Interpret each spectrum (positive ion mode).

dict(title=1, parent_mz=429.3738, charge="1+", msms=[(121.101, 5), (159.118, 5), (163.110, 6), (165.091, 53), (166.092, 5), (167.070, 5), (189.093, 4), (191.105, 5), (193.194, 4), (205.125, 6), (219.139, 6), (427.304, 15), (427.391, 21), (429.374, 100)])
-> The ion is C29H49O2+. It comes off at 9.2 min.

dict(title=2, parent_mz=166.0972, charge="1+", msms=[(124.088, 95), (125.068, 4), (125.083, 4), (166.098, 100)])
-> Likely formula C8H11N3O ([M+H]+, ion C8H12N3O+). Likely class: Organonitrogen compounds. It comes off at 11.0 min.
Possible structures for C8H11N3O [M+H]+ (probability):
N-(2,5-dimethylpyrimidin-4-yl)acetamide, CC(=O)Nc1nc(C)ncc1C (in silico): 0.08
N-(2,6-dimethylpyrimidin-4-yl)acetamide, CC(=O)Nc1cc(C)nc(C)n1 (in silico): 0.06
N-(4,6-dimethylpyrimidin-2-yl)acetamide, CC(=O)Nc1nc(C)cc(C)n1: 0.06
something else: 0.80

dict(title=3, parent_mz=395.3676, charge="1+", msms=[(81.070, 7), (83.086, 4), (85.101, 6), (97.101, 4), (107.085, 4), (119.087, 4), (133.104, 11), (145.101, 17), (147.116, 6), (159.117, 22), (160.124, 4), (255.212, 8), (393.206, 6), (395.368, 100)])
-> The ion is C29H47+. Likely class: Steroids and steroid derivatives. It comes off at 9.3 min.

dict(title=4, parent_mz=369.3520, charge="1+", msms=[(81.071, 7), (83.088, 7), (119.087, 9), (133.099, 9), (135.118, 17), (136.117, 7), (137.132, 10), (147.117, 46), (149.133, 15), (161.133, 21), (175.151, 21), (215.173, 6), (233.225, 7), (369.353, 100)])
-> The ion is C27H45+. It comes off at 9.6 min.
Possible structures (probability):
CC(C)CCCC(C)C1CCC2C3C=CC4=CCCCC4(C)C3CCC12C as [M+H]+: 0.07
CC(C)=CCCC(C)C1CCC2C3CC=C4CCCCC4(C)C3CCC12C as [M+H]+: 0.06
Cholesterol, CC(C)CCCC(C)C1CCC2C3CC=C4CC(O)CCC4(C)C3CCC12C as [M+H-H2O]+: 0.05
CC(C)CCCC(C)C1CCC2C3C(O)CC4=CCCCC4(C)C3CCC12C as [M+H-H2O]+: 0.04
something else: 0.78

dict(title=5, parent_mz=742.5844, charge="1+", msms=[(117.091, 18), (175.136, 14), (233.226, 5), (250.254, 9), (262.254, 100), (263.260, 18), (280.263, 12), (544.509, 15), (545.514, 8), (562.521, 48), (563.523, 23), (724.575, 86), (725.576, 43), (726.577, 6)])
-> Likely formula C42H79NO9 ([M+H]+, ion C42H80NO9+). It comes off at 9.1 min.

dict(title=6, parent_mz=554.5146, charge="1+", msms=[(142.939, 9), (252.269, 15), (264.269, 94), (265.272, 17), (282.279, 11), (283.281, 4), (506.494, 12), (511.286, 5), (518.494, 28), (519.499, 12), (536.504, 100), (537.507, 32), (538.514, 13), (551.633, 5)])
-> Likely formula C34H67NO4 ([M+H]+, ion C34H68NO4+). Likely class: Organooxygen compounds. It comes off at 9.5 min.

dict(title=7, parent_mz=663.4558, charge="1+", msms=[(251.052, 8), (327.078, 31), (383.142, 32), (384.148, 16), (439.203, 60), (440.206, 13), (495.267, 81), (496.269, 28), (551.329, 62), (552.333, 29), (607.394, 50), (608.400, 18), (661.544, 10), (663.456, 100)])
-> C42H63O4P, seen as [M+H]+. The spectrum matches Tris(2,4-di-tert-butylphenyl)phosphate, CC(C)(C)c1ccc(OP(=O)(Oc2ccc(C(C)(C)C)cc2C(C)(C)C)Oc2ccc(C(C)(C)C)cc2C(C)(C)C)c(C(C)(C)C)c1 (MSI level 2). Belongs to Organic phosphoric acids and derivatives. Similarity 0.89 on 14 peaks. It comes off at 10.3 min.

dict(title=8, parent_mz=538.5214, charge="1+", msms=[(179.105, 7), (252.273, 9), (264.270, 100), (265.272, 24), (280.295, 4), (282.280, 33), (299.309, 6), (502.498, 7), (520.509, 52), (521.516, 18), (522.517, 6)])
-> [M+H]+ of Cer 18:1;O2/16:0, C34H67NO3 (rule-based lipid annotation). It comes off at 9.9 min.

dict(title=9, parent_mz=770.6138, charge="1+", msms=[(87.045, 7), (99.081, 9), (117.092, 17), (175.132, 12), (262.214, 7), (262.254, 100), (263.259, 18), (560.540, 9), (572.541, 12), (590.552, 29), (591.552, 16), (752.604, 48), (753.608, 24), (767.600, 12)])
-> Likely formula C44H83NO9 ([M+H]+, ion C44H84NO9+). Likely class: Sphingolipids. It comes off at 9.6 min.

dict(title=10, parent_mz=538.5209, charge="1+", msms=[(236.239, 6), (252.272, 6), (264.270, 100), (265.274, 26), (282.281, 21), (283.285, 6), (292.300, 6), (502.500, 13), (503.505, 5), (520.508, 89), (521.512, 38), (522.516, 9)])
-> Cer 18:1;O2/16:0, C34H67NO3, [M+H]+; ceramide by its class-specific fragments. It comes off at 9.9 min.

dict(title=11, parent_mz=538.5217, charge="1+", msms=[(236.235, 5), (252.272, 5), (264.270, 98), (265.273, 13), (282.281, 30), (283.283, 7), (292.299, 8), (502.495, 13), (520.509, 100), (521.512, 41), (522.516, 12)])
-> Fragments are those of a ceramide. Mass fits Cer 18:1;O2/16:0, C34H67NO3, as [M+H]+. It comes off at 9.9 min.

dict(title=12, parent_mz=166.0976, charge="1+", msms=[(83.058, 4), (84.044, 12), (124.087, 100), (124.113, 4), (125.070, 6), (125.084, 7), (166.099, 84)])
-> Likely formula C8H11N3O ([M+H]+, ion C8H12N3O+). Likely class: Organonitrogen compounds. It comes off at 10.7 min.
Possible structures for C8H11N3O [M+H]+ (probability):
N-(2,5-dimethylpyrimidin-4-yl)acetamide, CC(=O)Nc1nc(C)ncc1C (in silico): 0.08
N-(2,6-dimethylpyrimidin-4-yl)acetamide, CC(=O)Nc1cc(C)nc(C)n1 (in silico): 0.06
N-(4,6-dimethylpyrimidin-2-yl)acetamide, CC(=O)Nc1nc(C)cc(C)n1: 0.06
something else: 0.80

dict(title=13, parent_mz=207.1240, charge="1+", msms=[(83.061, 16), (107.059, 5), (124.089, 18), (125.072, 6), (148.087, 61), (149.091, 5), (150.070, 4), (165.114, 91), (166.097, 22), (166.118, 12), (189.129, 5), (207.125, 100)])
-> Likely formula C10H14N4O ([M+H]+, ion C10H15N4O+). It comes off at 10.7 min.

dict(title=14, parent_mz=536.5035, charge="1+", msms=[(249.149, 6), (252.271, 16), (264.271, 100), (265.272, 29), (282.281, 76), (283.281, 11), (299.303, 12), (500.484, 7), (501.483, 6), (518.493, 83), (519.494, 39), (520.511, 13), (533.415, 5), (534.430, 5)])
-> Cer 18:1;O2/16:1, C34H65NO3, [M+H]+; ceramide by its class-specific fragments. It comes off at 9.4 min.

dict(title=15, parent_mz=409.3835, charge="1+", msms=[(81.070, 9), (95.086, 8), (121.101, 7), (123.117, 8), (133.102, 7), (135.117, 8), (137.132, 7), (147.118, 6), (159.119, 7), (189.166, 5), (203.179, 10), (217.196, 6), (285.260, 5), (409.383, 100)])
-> The ion is C30H49+. It comes off at 9.1 min.

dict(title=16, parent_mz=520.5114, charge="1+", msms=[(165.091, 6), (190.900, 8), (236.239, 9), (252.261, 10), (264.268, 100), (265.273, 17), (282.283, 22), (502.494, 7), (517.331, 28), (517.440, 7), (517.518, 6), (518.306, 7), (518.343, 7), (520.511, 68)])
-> Tentative composition C34H66NO2+. Likely class: Sphingolipids. It comes off at 9.9 min.

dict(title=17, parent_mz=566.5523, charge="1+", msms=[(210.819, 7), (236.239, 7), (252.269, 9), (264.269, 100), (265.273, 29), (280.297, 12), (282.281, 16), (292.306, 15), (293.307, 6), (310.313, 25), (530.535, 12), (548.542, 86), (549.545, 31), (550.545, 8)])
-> ceramide; Cer 18:1;O2/18:0; C36H71NO3; [M+H]+. Double-bond positions are not determined. It comes off at 10.6 min.

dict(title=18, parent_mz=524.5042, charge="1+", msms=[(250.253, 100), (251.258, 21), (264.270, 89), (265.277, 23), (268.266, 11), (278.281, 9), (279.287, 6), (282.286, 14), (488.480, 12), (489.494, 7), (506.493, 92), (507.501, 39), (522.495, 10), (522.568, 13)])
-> Likely formula C33H65NO3 ([M+H]+, ion C33H66NO3+). Likely class: Sphingolipids. It comes off at 9.6 min.

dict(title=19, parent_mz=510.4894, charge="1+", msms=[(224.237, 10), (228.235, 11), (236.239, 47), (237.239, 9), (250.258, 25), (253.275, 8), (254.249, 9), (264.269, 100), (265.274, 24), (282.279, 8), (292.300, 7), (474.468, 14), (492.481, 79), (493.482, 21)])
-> ceramide; Cer 32:1;O2; C32H63NO3; [M+H]+. It comes off at 9.3 min.

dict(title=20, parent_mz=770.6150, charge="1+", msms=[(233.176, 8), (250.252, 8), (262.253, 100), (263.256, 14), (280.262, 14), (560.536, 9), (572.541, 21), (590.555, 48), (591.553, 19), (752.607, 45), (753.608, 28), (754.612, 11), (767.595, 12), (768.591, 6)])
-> Likely formula C44H83NO9 ([M+H]+, ion C44H84NO9+). Likely class: Sphingolipids. It comes off at 9.6 min.

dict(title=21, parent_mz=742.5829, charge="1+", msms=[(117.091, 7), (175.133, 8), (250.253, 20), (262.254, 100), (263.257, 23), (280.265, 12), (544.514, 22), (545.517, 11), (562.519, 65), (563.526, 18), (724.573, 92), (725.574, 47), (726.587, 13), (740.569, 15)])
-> Likely formula C42H79NO9 ([M+H]+, ion C42H80NO9+). Likely class: Sphingolipids. It comes off at 9.0 min.

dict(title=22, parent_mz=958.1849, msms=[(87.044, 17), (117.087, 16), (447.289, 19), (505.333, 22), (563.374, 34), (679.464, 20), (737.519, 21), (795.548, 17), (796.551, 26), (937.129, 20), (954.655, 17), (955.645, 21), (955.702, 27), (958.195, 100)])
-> Unknown. It comes off at 9.7 min.

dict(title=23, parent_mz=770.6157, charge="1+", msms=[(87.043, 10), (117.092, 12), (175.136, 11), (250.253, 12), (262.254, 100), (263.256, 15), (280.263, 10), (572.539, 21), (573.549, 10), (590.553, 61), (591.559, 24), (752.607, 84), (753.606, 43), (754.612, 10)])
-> Lipid HexCer 38:2;O3 (C44H83NO9, [M+H]+); chains and positions are not fixed. It comes off at 9.6 min.

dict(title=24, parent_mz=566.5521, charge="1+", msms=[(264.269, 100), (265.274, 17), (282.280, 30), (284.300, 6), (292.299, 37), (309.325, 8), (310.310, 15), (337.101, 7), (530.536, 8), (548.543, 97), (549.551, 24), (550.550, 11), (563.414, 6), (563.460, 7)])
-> Cer 36:1;O2, C36H71NO3, [M+H]+; ceramide by its class-specific fragments. It comes off at 10.6 min.

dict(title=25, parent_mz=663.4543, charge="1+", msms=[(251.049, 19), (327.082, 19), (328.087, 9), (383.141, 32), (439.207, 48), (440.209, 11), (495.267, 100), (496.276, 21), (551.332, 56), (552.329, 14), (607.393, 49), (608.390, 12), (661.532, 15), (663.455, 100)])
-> Neutral formula C42H63O4P ([M+H]+); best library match Tris(2,4-di-tert-butylphenyl)phosphate, SMILES CC(C)(C)c1ccc(OP(=O)(Oc2ccc(C(C)(C)C)cc2C(C)(C)C)Oc2ccc(C(C)(C)C)cc2C(C)(C)C)c(C(C)(C)C)c1. It comes off at 10.2 min.

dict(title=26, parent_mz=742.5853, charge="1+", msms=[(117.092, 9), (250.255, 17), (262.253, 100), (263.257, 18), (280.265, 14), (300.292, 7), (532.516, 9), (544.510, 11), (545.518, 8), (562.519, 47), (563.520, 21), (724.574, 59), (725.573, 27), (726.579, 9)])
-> Likely formula C42H79NO9 ([M+H]+, ion C42H80NO9+). Likely class: Sphingolipids. It comes off at 9.1 min.

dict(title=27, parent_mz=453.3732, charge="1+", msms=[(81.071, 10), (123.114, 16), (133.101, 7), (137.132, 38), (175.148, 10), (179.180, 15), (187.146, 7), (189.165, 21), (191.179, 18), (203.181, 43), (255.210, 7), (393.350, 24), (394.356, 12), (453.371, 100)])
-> The ion is C31H49O2+. It comes off at 8.9 min.

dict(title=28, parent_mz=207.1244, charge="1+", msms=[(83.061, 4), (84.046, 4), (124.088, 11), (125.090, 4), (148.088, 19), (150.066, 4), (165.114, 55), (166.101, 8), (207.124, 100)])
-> Likely formula C10H14N4O ([M+H]+, ion C10H15N4O+). It comes off at 10.7 min.

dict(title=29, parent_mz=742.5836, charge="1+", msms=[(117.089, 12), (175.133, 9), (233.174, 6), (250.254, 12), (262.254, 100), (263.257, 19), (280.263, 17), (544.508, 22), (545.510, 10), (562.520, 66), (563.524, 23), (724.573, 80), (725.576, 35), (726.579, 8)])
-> Likely formula C42H79NO9 ([M+H]+, ion C42H80NO9+). Likely class: Sphingolipids. It comes off at 9.1 min.

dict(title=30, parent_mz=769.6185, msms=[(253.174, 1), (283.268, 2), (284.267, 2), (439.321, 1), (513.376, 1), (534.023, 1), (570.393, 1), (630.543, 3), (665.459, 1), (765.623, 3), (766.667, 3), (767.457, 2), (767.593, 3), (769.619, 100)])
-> Not annotated. It comes off at 10.4 min.

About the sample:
Sample origin: Homo sapiens
MS platform: maXis
Material: feces
Title: Danone fermentation study
Keywords: fecal, fermentation, fermented foods
Repository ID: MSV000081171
